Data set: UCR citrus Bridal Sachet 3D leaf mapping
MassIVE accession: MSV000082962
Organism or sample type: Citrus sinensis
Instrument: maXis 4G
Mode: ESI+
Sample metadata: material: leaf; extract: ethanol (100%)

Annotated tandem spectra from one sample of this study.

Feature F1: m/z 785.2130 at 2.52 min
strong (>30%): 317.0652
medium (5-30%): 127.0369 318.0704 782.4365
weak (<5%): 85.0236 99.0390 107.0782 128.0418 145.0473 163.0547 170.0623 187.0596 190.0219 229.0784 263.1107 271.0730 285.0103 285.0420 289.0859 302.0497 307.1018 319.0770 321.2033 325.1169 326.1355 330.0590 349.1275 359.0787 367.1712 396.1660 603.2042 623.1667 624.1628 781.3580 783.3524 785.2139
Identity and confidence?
Likely formula C34H40O21 ([M+H]+, ion C34H41O21+). (p = 0.93).
Fragment ions: 785.2139 C34H41O21+ precursor; 317.0652 C16H13O7+; 127.0369 C6H7O3+

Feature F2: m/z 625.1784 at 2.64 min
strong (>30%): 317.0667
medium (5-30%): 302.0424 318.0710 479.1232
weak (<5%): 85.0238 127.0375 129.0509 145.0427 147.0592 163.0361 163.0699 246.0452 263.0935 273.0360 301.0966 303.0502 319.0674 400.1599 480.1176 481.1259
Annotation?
Putatively isorhamnetin-3-O-rutinoside (C28H32O16, [M+H]+): COc1cc(-c2oc3cc(O)cc(O)c3c(=O)c2OC2OC(COC3OC(C)C(O)C(O)C3O)C(O)C(O)C2O)ccc1O Ambiguous: Isorhamnetin 3-O-neohesperidoside (COc1cc(-c2oc3cc(O)cc(O)c3c(=O)c2OC2OC(CO)C(O)C(O)C2OC2OC(C)C(O)C(O)C2O)ccc1O) fits too.
Fragment ions: 317.0667 C16H13O7+; 303.0502 C15H11O7+; 127.0375 C6H7O3+

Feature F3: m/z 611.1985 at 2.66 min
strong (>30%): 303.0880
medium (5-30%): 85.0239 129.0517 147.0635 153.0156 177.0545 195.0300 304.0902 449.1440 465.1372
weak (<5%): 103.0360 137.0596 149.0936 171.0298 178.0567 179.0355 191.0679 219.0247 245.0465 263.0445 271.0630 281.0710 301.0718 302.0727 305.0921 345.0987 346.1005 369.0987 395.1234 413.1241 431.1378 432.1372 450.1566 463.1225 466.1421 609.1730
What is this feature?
Ion formula C28H35O15+; adduct and structure open. Likely class: Flavonoids. (p = 1.00).
Fragment ions: 465.1372 C22H25O11+; 449.1440 C22H25O10+; 431.1378 C15H27O14+; 303.0880 C16H15O6+; 301.0718 C16H13O6+; 177.0545 C10H9O3+; 147.0635 C6H11O4+

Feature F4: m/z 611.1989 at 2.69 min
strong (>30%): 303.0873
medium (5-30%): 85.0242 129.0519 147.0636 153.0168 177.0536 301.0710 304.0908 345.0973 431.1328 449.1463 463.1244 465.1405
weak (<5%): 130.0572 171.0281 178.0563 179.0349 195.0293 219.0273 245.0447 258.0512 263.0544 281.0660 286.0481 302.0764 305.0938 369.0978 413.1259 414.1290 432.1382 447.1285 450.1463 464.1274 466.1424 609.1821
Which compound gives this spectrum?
Tentative: Hesperidin (C28H34O15, [M+H]+), COc1ccc(C2CC(=O)c3c(O)cc(OC4OC(COC5OC(C)C(O)C(O)C5O)C(O)C(O)C4O)cc3O2)cc1O, or a close isomer. Could also be 7-[(2-O-alpha-L-Rhamnopyranosyl-beta-D-glucopyranosyl)oxy]-4',5-dihydroxy-3'-methoxyflavanone (COc1cc(C2CC(=O)c3c(O)cc(OC4OC(CO)C(O)C(O)C4OC4OC(C)C(O)C(O)C4O)cc3O2)ccc1O).
Fragment ions: 465.1405 C22H25O11+; 431.1328 C22H23O9+; 413.1259 C15H25O13+; 345.0973 C18H17O7+; 303.0873 C16H15O6+; 263.0544 C13H11O6+; 245.0447 C13H9O5+; 219.0273 C11H7O5+; 195.0293 C9H7O5+; 179.0349 C9H7O4+; 177.0536 C10H9O3+; 153.0168 C7H5O4+; 147.0636 C6H11O4+

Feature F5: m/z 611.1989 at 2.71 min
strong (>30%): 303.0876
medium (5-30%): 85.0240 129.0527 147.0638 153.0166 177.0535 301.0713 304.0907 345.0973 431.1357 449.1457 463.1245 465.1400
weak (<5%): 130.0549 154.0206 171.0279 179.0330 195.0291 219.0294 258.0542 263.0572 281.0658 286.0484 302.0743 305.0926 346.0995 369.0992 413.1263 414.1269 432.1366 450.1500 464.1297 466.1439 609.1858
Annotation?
C28H34O15, [M+H]+: Hesperidin or an isomer (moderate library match). C1(O)C(O)C(COC2OC(C)C(O)C(O)C2O)OC(Oc2cc(O)c3c(c2)OC(c2ccc(OC)c(O)c2)CC3=O)C1O Could also be Neohesperidin (COc1ccc(C2CC(=O)c3c(O)cc(OC4OC(CO)C(O)C(O)C4OC4OC(C)C(O)C(O)C4O)cc3O2)cc1O).
Fragment ions: 465.1400 C22H25O11+; 413.1263 C15H25O13+; 369.0992 C13H21O12+; 345.0973 C18H17O7+; 303.0876 C16H15O6+; 219.0294 C11H7O5+; 195.0291 C9H7O5+; 179.0330 C9H7O4+; 177.0535 C10H9O3+; 153.0166 C7H5O4+; 147.0638 C6H11O4+; 129.0527 C6H9O3+

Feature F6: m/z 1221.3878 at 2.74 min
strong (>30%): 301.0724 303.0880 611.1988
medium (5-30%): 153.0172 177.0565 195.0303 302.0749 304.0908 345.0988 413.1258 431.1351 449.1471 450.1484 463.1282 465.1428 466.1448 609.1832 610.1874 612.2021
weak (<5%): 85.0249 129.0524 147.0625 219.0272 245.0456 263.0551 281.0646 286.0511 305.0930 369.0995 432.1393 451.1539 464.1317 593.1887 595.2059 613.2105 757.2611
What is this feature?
Ion formula C56H69O30+; adduct and structure open. Likely class: Flavonoids. (p = 1.00).
Fragment ions: 449.1471 C15H29O15+; 413.1258 C15H25O13+; 303.0880 C16H15O6+; 281.0646 C13H13O7+; 263.0551 C13H11O6+; 153.0172 C7H5O4+
Candidates for C28H34O15 [2M+H]+, with the chance of each: 0.30 Hesperidin, COc1ccc(C2CC(=O)c3c(O)cc(OC4OC(COC5OC(C)C(O)C(O)C5O)C(O)C(O)C4O)cc3O2)cc1O; 0.15 Neohesperidin, COc1ccc(C2CC(=O)c3c(O)cc(OC4OC(CO)C(O)C(O)C4OC4OC(C)C(O)C(O)C4O)cc3O2)cc1O; 0.04 Clematin, COc1cc(C2CC(=O)c3c(O)cc(OC4OC(COC5OC(C)C(O)C(O)C5O)C(O)C(O)C4O)cc3O2)ccc1O; 0.51 not listed

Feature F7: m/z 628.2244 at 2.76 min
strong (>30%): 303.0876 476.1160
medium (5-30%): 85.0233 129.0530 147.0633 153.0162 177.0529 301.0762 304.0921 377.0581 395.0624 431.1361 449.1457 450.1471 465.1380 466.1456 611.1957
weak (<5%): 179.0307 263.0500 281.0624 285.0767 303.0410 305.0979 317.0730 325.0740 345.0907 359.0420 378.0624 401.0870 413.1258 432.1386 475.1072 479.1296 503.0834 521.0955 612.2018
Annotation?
Ion formula C28H38NO15+; adduct and structure open. (p = 1.00).
Fragment ions: 611.1957 C28H35O15+ loss of NH3; 479.1296 C26H23O9+; 475.1072 C19H23O14+; 466.1456 C25H24NO8+; 465.1380 C22H25O11+; 413.1258 C15H25O13+; 395.0624 C17H15O11+; 359.0420 C10H15O14+; 345.0907 C25H13O2+; 301.0762 C9H17O11+; 285.0767 C16H13O5+; 177.0529 C10H9O3+; 153.0162 C7H5O4+; 147.0633 C6H11O4+; 129.0530 C6H9O3+

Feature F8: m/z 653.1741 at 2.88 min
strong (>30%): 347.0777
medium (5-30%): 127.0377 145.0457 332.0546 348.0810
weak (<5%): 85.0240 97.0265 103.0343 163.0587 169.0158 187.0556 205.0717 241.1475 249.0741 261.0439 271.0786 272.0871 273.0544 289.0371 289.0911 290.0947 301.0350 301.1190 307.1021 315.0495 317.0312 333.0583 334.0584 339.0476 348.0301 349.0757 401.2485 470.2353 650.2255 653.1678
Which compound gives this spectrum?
Ion formula C29H33O17+; adduct and structure open. (p = 1.00).
Fragment ions: 653.1678 C29H33O17+ precursor; 127.0377 C6H7O3+

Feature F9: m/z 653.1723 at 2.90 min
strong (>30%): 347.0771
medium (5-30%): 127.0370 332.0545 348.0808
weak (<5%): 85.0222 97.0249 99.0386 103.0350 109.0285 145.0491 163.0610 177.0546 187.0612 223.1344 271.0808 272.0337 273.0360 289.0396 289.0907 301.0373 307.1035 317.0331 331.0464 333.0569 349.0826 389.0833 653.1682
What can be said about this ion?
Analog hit: Spinacetin 3-gentiobioside | COc1cc(-c2oc3cc(O)c(OC)c(O)c3c(=O)c2OC2OC(COC3OC(CO)C(O)C(O)C3O)C(O)C(O)C2O)ccc1O | [M+H]+ | delta -18.0106 | -H2O. That gives C29H33O17+. The scaffold is a hypothesis.
Fragment ions: 653.1682 C29H33O17+ precursor; 347.0771 C17H15O8+; 317.0331 C8H13O13+; 289.0396 C7H13O12+; 273.0360 C14H9O6+; 163.0610 C6H11O5+; 145.0491 C6H9O4+; 127.0370 C6H7O3+; 109.0285 C6H5O2+

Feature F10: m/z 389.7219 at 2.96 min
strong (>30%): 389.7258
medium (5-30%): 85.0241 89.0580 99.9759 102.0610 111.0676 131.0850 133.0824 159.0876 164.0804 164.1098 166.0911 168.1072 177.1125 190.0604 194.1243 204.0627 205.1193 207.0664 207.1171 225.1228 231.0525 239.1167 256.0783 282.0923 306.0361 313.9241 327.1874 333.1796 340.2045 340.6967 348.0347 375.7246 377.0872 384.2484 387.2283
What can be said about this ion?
Unassigned.

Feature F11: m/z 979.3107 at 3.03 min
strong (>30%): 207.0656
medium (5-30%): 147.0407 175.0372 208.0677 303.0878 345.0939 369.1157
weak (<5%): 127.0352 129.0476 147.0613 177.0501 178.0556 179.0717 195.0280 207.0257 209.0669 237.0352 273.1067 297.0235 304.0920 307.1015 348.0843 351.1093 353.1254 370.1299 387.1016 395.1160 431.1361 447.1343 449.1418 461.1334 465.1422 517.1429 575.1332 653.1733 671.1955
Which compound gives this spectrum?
Ion formula C45H55O24+; adduct and structure open. (p = 0.99).
Fragment ions: 369.1157 C17H21O9+; 345.0939 C18H17O7+; 303.0878 C16H15O6+; 207.0656 C11H11O4+; 195.0280 C9H7O5+; 175.0372 C10H7O3+

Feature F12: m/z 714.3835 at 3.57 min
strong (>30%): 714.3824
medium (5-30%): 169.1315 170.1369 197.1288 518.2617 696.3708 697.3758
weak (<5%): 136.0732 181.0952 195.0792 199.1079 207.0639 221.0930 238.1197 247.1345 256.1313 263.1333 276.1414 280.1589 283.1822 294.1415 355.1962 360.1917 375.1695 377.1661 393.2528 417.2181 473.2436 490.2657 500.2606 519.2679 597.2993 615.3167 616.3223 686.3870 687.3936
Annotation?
Likely formula C35H51N7O9 ([M+H]+, ion C35H52N7O9+). Likely class: Carboxylic acids and derivatives. (p = 0.96).
Fragment ions: 714.3824 C35H52N7O9+ precursor; 696.3708 C35H50N7O8+ loss of H2O; 686.3870 C34H52N7O8+ loss of CO; 615.3167 C30H43N6O8+ loss of C5H9NO; 283.1822 C18H23N2O+; 280.1589 C9H22N5O5+; 263.1333 C9H19N4O5+; 221.0930 C11H13N2O3+; 199.1079 C9H15N2O3+; 197.1288 C10H17N2O2+; 195.0792 C14H11O+
Candidates for C35H51N7O9 [M+H]+, with the chance of each: 0.21 CC(C)C1NC(=O)C2CCCN2C(=O)C(C(C)C)NC(=O)C2CCCN2C(=O)C(C(C)O)NC(=O)CNC(=O)C(Cc2ccc(O)cc2)NC1=O (in silico); 0.79 not listed

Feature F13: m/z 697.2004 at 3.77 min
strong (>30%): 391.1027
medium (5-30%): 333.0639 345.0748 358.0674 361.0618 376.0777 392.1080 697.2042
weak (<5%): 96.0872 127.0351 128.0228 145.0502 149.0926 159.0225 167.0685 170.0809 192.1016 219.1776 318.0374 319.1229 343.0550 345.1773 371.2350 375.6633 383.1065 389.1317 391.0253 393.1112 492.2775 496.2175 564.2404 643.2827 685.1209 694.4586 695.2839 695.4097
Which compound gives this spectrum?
Likely formula C31H36O18 ([M+H]+, ion C31H37O18+). (p = 0.93).
Fragment ions: 391.1027 C19H19O9+; 345.0748 C21H13O5+; 333.0639 C9H17O13+
Candidates for C31H36O18 [M+H]+, with the chance of each: 0.26 COc1cc(-c2oc3c(OC)c(O)c(OC)c(OC)c3c(=O)c2OC2OC(COC(=O)CC(C)(O)CC(=O)O)C(O)C(O)C2O)ccc1O; 0.74 not listed

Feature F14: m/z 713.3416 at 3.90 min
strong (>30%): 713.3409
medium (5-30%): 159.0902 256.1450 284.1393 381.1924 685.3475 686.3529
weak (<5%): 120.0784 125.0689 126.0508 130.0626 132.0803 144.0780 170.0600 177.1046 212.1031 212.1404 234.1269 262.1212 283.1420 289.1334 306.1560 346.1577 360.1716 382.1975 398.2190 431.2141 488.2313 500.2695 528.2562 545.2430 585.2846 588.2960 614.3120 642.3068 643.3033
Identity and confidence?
Likely formula C37H44N8O7 ([M+H]+, ion C37H45N8O7+). Likely class: Carboxylic acids and derivatives. (p = 0.96).
Fragment ions: 713.3409 C37H45N8O7+ precursor; 685.3475 C36H45N8O6+ loss of CO; 642.3068 C34H40N7O6+ loss of C3H5NO; 614.3120 C33H40N7O5+ loss of C4H5NO2; 284.1393 C16H18N3O2+; 262.1212 C18H16NO+; 234.1269 C17H16N+; 212.1031 C9H14N3O3+; 170.0600 C11H8NO+; 159.0902 C10H11N2+; 132.0803 C9H10N+
Candidates for C37H44N8O7 [M+H]+, with the chance of each: 0.21 CC1NC(=O)CNC(=O)CNC(=O)C(Cc2ccccc2)NC(=O)C(Cc2c[nH]c3ccccc23)NC(=O)C2CCCN2C(=O)C2CCCN2C1=O (in silico); 0.79 not listed

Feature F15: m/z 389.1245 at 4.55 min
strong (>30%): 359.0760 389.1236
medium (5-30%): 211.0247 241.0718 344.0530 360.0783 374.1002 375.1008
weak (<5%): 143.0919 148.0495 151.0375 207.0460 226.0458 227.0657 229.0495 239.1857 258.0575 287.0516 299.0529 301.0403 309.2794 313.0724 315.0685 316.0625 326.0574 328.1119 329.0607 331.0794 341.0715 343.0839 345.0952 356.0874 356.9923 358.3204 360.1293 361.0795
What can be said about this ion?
Likely formula C20H20O8 ([M+H]+, ion C20H21O8+). (p = 0.96).
Fragment ions: 389.1236 C20H21O8+ precursor; 359.0760 C18H15O8+ loss of C2H6; 241.0718 C11H13O6+; 211.0247 C9H7O6+

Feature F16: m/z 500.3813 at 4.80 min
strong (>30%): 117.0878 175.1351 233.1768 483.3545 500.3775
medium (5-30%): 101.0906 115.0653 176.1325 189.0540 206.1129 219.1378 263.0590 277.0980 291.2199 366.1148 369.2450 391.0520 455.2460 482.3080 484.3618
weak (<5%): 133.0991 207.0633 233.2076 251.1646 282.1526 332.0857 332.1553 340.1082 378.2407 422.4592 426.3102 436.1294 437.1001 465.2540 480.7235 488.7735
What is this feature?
Ion formula C24H54NO9+; adduct and structure open. (p = 0.98).
Fragment ions: 500.3775 C24H54NO9+ precursor; 483.3545 C24H51O9+ loss of NH3; 369.2450 C17H37O8+; 219.1378 C14H19O2+

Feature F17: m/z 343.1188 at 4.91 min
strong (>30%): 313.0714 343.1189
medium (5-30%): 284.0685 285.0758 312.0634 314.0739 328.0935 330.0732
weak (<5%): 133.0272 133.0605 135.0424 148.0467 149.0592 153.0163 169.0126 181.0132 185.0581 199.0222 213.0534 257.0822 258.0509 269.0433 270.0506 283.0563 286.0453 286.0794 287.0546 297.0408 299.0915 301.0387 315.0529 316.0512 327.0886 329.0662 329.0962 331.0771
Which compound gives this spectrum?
C19H18O6, [M+H]+: 6-Demethoxytangeretin or an isomer (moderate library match). COc1ccc(-c2cc(=O)c3c(OC)cc(OC)c(OC)c3o2)cc1.
Fragment ions: 343.1189 C19H19O6+ precursor; 313.0714 C17H13O6+ loss of C2H6; 299.0915 C17H15O5+ loss of C2H4O; 285.0758 C16H13O5+ loss of C3H6O; 283.0563 C16H11O5+ loss of C3H8O; 257.0822 C15H13O4+ loss of C4H6O2; 199.0222 C8H7O6+; 181.0132 C8H5O5+; 153.0163 C7H5O4+; 135.0424 C8H7O2+

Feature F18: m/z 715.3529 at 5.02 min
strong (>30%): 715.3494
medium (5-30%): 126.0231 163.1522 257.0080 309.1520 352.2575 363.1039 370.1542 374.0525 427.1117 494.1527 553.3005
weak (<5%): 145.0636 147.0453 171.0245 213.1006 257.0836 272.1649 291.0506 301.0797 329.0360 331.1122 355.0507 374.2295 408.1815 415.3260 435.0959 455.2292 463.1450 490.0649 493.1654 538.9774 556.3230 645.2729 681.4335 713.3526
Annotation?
Level 4: C38H44F2N8O4 | [M+H]+.
Fragment ions: 715.3494 C38H45F2N8O4+ precursor; 645.2729 C33H35F2N8O4+ loss of C5H10; 147.0453 C6H8FO3+
